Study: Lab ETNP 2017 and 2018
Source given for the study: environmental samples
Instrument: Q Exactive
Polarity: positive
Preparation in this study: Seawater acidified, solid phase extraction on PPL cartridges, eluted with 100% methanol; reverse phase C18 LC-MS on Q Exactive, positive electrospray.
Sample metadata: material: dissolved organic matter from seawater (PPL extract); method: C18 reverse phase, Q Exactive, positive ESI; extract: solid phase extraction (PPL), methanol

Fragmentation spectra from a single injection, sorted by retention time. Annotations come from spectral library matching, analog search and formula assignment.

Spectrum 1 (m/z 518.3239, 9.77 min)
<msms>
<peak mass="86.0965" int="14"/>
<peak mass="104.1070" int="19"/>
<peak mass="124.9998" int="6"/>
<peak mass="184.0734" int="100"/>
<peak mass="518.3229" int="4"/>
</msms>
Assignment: lysophosphatidylcholine; LPC 18:3; C26H48NO7P; [M+H]+.
Peak assignments: 86.0965 C5H12N+; 104.1070 C5H14NO+; 124.9998 C2H6O4P+; 184.0734 C5H15NO4P+; 518.3229 C26H49NO7P+ (precursor)

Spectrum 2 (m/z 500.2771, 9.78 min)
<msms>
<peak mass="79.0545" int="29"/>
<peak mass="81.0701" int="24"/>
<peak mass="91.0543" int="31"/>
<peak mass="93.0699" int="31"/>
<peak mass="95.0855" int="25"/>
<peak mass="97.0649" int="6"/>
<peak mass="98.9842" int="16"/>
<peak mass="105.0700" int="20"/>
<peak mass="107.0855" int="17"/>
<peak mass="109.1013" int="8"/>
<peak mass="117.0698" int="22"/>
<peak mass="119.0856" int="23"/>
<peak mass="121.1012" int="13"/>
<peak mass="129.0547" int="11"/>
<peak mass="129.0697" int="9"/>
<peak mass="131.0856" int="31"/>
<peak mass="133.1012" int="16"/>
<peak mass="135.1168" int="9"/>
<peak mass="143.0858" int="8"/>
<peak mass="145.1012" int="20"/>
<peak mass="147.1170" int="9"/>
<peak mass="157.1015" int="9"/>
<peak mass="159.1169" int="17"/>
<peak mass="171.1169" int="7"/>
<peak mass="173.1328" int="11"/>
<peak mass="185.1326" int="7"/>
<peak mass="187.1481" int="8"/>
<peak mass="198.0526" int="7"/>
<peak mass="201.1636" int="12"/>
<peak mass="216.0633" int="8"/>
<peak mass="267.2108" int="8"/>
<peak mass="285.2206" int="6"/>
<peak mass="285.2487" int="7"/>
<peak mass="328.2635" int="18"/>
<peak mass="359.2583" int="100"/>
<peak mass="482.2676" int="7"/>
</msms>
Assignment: Level 3: LPE 20:5 | C25H42NO7P | [M+H]+.
Peak assignments: 79.0545 C6H7+; 81.0701 C6H9+; 91.0543 C7H7+; 93.0699 C7H9+; 95.0855 C7H11+; 97.0649 C6H9O+; 98.9842 H4O4P+; 105.0700 C8H9+; 107.0855 C8H11+; 109.1013 C8H13+; 117.0698 C9H9+; 119.0856 C9H11+; 121.1012 C9H13+; 129.0547 C6H9O3+; 129.0697 C10H9+; 131.0856 C10H11+; 133.1012 C10H13+; 135.1168 C10H15+; 143.0858 C11H11+; 145.1012 C11H13+; 147.1170 C11H15+; 157.1015 C12H13+; 159.1169 C12H15+; 171.1169 C13H15+; 173.1328 C13H17+; 185.1326 C14H17+; 187.1481 C14H19+; 198.0526 C5H13NO5P+; 201.1636 C15H21+; 216.0633 C5H15NO6P+; 267.2108 C20H27+; 285.2206 C20H29O+; 328.2635 C22H34NO+; 359.2583 C23H35O3+; 482.2676 C25H41NO6P+ (H2O lost)

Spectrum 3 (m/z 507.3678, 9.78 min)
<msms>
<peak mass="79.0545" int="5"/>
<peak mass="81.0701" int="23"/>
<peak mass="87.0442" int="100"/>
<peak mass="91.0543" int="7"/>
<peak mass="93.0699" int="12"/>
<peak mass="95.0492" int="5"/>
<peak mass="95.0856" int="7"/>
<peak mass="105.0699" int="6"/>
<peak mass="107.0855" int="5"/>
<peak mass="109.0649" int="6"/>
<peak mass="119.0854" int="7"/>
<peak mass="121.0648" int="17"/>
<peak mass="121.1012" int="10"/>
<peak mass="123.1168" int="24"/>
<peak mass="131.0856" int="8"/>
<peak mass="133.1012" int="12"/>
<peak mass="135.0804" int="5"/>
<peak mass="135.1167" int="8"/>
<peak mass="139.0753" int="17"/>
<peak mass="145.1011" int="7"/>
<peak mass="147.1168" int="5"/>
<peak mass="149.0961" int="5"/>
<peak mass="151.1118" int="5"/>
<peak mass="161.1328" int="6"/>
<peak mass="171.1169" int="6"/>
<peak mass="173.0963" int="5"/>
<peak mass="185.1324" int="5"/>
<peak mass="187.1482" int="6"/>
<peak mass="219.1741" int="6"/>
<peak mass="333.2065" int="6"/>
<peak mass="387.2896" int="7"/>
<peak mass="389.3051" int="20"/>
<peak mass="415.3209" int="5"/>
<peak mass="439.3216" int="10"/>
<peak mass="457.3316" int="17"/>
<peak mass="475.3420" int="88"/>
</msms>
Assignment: The ion is C30H51O6+.
Peak assignments: 79.0545 C6H7+; 81.0701 C6H9+; 87.0442 C4H7O2+; 91.0543 C7H7+; 93.0699 C7H9+; 95.0492 C6H7O+; 95.0856 C7H11+; 105.0699 C8H9+; 107.0855 C8H11+; 109.0649 C7H9O+; 119.0854 C9H11+; 121.0648 C8H9O+; 121.1012 C9H13+; 123.1168 C9H15+; 131.0856 C10H11+; 133.1012 C10H13+; 135.0804 C9H11O+; 135.1167 C10H15+; 139.0753 C8H11O2+; 145.1011 C11H13+; 147.1168 C11H15+; 149.0961 C10H13O+; 151.1118 C10H15O+; 161.1328 C12H17+; 171.1169 C13H15+; 173.0963 C12H13O+; 185.1324 C14H17+; 187.1482 C14H19+; 219.1741 C15H23O+; 333.2065 C20H29O4+; 387.2896 C25H39O3+; 389.3051 C25H41O3+; 415.3209 C27H43O3+ (C3H8O3 lost); 439.3216 C29H43O3+ (CH8O3 lost); 457.3316 C29H45O4+ (CH6O2 lost); 475.3420 C29H47O5+ (CH4O lost)

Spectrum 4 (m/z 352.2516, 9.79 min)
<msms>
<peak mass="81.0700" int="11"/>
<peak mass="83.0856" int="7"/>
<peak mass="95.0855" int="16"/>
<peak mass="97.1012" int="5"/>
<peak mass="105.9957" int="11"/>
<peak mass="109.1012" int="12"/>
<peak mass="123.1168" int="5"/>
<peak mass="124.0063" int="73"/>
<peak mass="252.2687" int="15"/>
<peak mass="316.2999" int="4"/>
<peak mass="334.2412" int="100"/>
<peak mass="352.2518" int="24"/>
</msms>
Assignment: Likely formula C17H37NO4S ([M+H]+, ion C17H38NO4S+).
Candidates for C17H37NO4S [M+H]+, with the chance of each: 0.30 Capnine, CC(C)CCCCCCCCCCCC(O)C(N)CS(=O)(=O)O; 0.08 CCCCCCCCCCCCCCC(O)C(N)CS(=O)(=O)O (in silico); 0.62 none of these
Peak assignments: 81.0700 C6H9+; 83.0856 C6H11+; 95.0855 C7H11+; 97.1012 C7H13+; 105.9957 C2H4NO2S+; 109.1012 C8H13+; 123.1168 C9H15+; 124.0063 C2H6NO3S+; 252.2687 C17H34N+ (H4O4S lost); 334.2412 C17H36NO3S+ (H2O lost); 352.2518 C17H38NO4S+ (precursor)

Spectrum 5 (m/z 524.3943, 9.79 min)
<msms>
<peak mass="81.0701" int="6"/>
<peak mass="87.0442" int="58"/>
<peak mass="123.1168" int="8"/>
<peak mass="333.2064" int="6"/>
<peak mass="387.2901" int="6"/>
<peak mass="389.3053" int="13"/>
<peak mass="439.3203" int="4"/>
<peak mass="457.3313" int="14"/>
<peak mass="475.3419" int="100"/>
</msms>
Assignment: Ion formula probably C30H54NO6+.
Peak assignments: 81.0701 C6H9+; 87.0442 C4H7O2+; 123.1168 C9H15+; 389.3053 C25H41O3+; 439.3203 C29H43O3+ (CH11NO3 lost); 457.3313 C29H45O4+ (CH9NO2 lost); 475.3419 C29H47O5+ (CH7NO lost)

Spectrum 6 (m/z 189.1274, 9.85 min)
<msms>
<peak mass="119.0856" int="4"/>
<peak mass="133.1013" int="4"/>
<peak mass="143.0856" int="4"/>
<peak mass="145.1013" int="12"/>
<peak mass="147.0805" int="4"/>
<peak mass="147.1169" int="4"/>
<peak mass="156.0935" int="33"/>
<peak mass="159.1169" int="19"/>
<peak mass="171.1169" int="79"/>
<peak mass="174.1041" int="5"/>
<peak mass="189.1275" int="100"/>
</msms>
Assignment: The ion is C13H17O+.
Peak assignments: 119.0856 C9H11+ (C4H6O lost); 133.1013 C10H13+ (C3H4O lost); 143.0856 C11H11+ (C2H6O lost); 145.1013 C11H13+ (C2H4O lost); 147.0805 C10H11O+ (C3H6 lost); 147.1169 C11H15+ (C2H2O lost); 156.0935 C12H12+•; 159.1169 C12H15+ (CH2O lost); 171.1169 C13H15+ (H2O lost); 189.1275 C13H17O+ (precursor)

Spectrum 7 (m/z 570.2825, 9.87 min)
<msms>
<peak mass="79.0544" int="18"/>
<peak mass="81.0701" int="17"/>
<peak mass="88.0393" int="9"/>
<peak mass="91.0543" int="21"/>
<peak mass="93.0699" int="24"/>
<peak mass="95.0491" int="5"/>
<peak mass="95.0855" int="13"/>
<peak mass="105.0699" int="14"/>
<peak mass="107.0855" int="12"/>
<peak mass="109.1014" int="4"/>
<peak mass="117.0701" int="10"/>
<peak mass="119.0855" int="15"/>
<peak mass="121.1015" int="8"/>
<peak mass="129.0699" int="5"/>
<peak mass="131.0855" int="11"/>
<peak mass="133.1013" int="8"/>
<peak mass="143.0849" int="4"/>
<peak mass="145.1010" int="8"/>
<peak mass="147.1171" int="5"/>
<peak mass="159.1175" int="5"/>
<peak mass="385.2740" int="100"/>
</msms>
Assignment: [M+H]+ of LPS 22:6, C28H44NO9P; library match, given at the level the spectrum supports.
Peak assignments: 91.0543 C7H7+; 93.0699 C7H9+; 95.0855 C7H11+; 105.0699 C8H9+; 107.0855 C8H11+; 109.1014 C8H13+; 117.0701 C9H9+; 119.0855 C9H11+; 121.1015 C9H13+; 129.0699 C10H9+; 131.0855 C10H11+; 133.1013 C10H13+; 143.0849 C11H11+; 145.1010 C11H13+; 147.1171 C11H15+; 159.1175 C12H15+; 385.2740 C25H37O3+

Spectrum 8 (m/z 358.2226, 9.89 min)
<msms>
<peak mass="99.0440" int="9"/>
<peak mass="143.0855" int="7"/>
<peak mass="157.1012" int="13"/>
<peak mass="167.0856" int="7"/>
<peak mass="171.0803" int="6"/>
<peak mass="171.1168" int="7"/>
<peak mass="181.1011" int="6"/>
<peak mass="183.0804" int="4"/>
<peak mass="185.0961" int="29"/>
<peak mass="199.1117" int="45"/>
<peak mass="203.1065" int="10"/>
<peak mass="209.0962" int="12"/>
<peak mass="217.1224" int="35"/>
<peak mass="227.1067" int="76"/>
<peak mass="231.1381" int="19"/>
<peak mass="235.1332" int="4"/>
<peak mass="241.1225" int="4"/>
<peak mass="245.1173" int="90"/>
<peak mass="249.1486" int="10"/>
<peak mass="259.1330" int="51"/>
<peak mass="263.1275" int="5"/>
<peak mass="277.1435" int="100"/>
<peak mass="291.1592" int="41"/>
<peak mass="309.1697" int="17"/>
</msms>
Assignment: Likely formula C18H28O6 ([M+NH4]+, ion C18H32NO6+).
Peak assignments: 99.0440 C5H7O2+; 143.0855 C11H11+; 157.1012 C12H13+; 167.0856 C13H11+; 171.0803 C12H11O+; 171.1168 C13H15+; 181.1011 C14H13+; 183.0804 C13H11O+; 185.0961 C13H13O+; 227.1067 C15H15O2+; 231.1381 C15H19O2+; 241.1225 C16H17O2+; 245.1173 C15H17O3+; 249.1486 C15H21O3+; 259.1330 C16H19O3+ (C2H13NO3 lost); 263.1275 C15H19O4+ (C3H13NO2 lost); 277.1435 C16H21O4+ (C2H11NO2 lost); 291.1592 C17H23O4+ (CH9NO2 lost); 309.1697 C17H25O5+ (CH7NO lost)

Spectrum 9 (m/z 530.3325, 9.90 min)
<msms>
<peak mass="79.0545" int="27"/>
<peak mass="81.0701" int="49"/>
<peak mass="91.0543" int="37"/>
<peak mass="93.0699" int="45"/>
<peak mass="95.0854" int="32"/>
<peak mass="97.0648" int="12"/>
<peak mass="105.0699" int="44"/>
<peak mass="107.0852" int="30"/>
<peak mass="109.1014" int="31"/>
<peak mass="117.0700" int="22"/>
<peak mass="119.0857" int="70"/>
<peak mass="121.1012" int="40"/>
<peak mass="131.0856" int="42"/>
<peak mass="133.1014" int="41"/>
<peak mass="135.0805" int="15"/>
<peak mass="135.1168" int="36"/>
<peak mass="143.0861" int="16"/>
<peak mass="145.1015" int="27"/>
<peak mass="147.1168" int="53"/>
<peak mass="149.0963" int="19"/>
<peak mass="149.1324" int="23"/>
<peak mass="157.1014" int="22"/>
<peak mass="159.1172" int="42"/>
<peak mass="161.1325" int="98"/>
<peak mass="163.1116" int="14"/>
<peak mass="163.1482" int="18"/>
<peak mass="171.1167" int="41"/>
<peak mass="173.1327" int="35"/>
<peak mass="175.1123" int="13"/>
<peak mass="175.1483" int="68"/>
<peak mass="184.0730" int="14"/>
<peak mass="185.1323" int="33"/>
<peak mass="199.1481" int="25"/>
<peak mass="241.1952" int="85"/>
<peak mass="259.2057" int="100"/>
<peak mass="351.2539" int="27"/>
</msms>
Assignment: Likely formula C27H44O9 ([M+NH4]+, ion C27H48NO9+).
Peak assignments: 79.0545 C6H7+; 81.0701 C6H9+; 91.0543 C7H7+; 93.0699 C7H9+; 95.0854 C7H11+; 97.0648 C6H9O+; 105.0699 C8H9+; 107.0852 C8H11+; 109.1014 C8H13+; 117.0700 C9H9+; 119.0857 C9H11+; 121.1012 C9H13+; 131.0856 C10H11+; 133.1014 C10H13+; 135.0805 C9H11O+; 135.1168 C10H15+; 143.0861 C11H11+; 145.1015 C11H13+; 147.1168 C11H15+; 149.0963 C10H13O+; 149.1324 C11H17+; 157.1014 C12H13+; 159.1172 C12H15+; 161.1325 C12H17+; 163.1116 C11H15O+; 163.1482 C12H19+; 171.1167 C13H15+; 173.1327 C13H17+; 175.1123 C12H15O+; 175.1483 C13H19+; 184.0730 C9H12O4+•; 185.1323 C14H17+; 199.1481 C15H19+; 241.1952 C18H25+; 259.2057 C18H27O+; 351.2539 C21H35O4+

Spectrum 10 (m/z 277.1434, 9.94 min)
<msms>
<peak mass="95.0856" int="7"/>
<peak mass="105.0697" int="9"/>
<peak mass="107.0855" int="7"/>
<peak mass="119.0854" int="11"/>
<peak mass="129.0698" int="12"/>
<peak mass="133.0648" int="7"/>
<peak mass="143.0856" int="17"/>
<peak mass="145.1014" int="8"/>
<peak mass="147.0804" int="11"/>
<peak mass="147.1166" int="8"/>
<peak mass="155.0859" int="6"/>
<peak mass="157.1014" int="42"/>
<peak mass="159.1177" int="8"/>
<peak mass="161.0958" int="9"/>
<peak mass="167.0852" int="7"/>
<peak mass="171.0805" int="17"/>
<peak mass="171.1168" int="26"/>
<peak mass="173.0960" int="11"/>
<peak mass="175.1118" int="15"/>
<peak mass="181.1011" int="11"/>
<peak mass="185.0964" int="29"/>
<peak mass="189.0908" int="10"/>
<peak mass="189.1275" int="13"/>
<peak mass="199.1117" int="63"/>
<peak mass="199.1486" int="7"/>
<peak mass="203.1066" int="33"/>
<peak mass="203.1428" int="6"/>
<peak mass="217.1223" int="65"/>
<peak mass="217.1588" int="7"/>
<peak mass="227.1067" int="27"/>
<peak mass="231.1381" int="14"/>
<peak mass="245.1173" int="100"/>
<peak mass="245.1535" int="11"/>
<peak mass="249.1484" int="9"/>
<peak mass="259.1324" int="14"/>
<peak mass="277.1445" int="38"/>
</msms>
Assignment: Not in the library, but it fragments like Psilostachyin B (C=C1C(=O)OC2C1CCC(C)=C1CCC(=O)OC12C) offset by +14.0157 = +CH2. So [M+H]+ of C16H20O4. The link is tentative. Possibly an in-source product of 8.
Peak assignments: 95.0856 C7H11+; 105.0697 C8H9+; 107.0855 C8H11+; 119.0854 C9H11+; 129.0698 C10H9+; 133.0648 C9H9O+; 143.0856 C11H11+; 145.1014 C11H13+; 147.0804 C10H11O+; 147.1166 C11H15+; 155.0859 C12H11+; 157.1014 C12H13+; 159.1177 C12H15+; 161.0958 C11H13O+; 171.1168 C13H15+; 175.1118 C12H15O+; 181.1011 C14H13+ (C2H8O4 lost); 185.0964 C13H13O+ (C3H8O3 lost); 189.0908 C12H13O2+ (C4H8O2 lost); 189.1275 C13H17O+ (C3H4O3 lost); 199.1117 C14H15O+ (C2H6O3 lost); 203.1066 C13H15O2+ (C3H6O2 lost); 203.1428 C14H19O+ (C2H2O3 lost); 217.1223 C14H17O2+ (C2H4O2 lost); 227.1067 C15H15O2+ (CH6O2 lost); 231.1381 C15H19O2+ (CH2O2 lost); 245.1173 C15H17O3+ (CH4O lost); 259.1324 C16H19O3+ (H2O lost); 277.1445 C16H21O4+ (precursor)

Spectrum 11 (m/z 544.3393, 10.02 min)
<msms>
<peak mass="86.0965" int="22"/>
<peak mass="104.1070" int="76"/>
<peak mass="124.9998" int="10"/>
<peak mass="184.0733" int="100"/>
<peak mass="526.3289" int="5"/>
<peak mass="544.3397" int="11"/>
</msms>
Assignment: LPC 20:4, C28H50NO7P, [M+H]+; lysophosphatidylcholine by its class-specific fragments. The chain is known only by its carbons and double bonds.
Peak assignments: 86.0965 C5H12N+; 104.1070 C5H14NO+; 124.9998 C2H6O4P+; 184.0733 C5H15NO4P+; 526.3289 C28H49NO6P+ (H2O lost); 544.3397 C28H51NO7P+ (precursor)

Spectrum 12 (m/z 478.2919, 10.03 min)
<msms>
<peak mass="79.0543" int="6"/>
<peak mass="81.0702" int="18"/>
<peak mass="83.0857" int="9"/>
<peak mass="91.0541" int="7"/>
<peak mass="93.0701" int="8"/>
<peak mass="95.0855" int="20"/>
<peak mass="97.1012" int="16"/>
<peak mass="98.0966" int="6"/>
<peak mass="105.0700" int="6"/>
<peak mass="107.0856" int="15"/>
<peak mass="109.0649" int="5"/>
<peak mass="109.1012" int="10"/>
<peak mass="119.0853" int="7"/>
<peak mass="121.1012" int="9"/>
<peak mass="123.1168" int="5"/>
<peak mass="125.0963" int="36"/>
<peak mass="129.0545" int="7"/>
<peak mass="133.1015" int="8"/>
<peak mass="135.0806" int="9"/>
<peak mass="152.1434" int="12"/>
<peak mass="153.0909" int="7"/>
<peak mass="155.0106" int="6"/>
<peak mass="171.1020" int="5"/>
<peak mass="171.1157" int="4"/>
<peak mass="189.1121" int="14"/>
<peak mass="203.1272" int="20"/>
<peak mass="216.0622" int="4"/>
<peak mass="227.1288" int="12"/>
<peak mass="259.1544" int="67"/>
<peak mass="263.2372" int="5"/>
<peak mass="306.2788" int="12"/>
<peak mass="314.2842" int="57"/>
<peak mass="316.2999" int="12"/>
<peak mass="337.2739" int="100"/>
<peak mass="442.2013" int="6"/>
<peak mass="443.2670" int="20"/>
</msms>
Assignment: Fragments are those of a lysophosphatidylethanolamine. Mass fits LPE 18:2, C23H44NO7P, as [M+H]+.
Peak assignments: 79.0543 C6H7+; 81.0702 C6H9+; 83.0857 C6H11+; 91.0541 C7H7+; 93.0701 C7H9+; 95.0855 C7H11+; 97.1012 C7H13+; 98.0966 C6H12N+; 105.0700 C8H9+; 107.0856 C8H11+; 109.0649 C7H9O+; 109.1012 C8H13+; 119.0853 C9H11+; 121.1012 C9H13+; 123.1168 C9H15+; 125.0963 C8H13O+; 129.0545 C6H9O3+; 133.1015 C10H13+; 135.0806 C9H11O+; 152.1434 C10H18N+; 153.0909 C9H13O2+; 155.0106 C3H8O5P+; 171.1020 C9H15O3+; 189.1121 C9H17O4+; 203.1272 C10H19O4+; 227.1288 C12H19O4+; 263.2372 C18H31O+; 306.2788 C20H36NO+; 314.2842 C22H36N+; 316.2999 C22H38N+; 337.2739 C21H37O3+
